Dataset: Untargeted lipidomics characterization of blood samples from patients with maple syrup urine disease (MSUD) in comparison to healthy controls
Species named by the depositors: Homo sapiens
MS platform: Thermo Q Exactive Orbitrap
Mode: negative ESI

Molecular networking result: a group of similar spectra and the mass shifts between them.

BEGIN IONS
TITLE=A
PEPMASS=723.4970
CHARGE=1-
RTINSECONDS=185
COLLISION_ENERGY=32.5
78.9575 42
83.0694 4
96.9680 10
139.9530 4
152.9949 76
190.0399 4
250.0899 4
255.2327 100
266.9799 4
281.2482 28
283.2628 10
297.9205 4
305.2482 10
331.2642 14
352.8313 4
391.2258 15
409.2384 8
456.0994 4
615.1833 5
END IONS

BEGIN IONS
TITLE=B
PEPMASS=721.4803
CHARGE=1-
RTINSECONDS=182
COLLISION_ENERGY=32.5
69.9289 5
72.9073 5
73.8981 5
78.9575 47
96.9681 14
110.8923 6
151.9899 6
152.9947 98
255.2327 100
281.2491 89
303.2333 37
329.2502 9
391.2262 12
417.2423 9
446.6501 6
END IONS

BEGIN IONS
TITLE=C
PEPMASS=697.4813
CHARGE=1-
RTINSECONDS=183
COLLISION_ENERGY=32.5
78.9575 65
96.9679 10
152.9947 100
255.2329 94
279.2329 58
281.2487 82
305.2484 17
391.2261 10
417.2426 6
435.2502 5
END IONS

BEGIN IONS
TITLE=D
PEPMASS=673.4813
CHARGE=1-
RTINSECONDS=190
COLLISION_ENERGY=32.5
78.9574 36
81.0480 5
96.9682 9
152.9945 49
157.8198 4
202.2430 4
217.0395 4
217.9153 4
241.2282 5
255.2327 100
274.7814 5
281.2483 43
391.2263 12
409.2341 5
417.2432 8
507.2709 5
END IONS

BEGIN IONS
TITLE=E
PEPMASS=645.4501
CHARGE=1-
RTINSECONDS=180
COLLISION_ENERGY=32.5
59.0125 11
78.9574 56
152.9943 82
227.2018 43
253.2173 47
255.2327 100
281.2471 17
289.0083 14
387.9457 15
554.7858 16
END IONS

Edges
B - E: 76.0302 (+C6H4)
B - C: 23.9990 (+C2)
A - B: 2.0167 (+H2)
B - D: 47.9991 (+C4)

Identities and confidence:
E: Lipid: PA 32:1 (C35H67O8P, [M-H]-).
B: Peaks explained: 255.2327 C16H31O2-, 152.9947 C3H6O5P-. PA 18:1_20:4, C41H71O8P, [M-H]-; phosphatidic acid by its class-specific fragments.
C: PA 18:1_18:2, C39H71O8P, [M-H]-; phosphatidic acid by its class-specific fragments.
A: Fragment formulas: 255.2327 C16H31O2-, 152.9949 C3H6O5P-. Lipid: PA 38:4 (C41H73O8P, [M-H]-).
D: PA 16:0_18:1, C37H71O8P, [M-H]-; phosphatidic acid by its class-specific fragments.
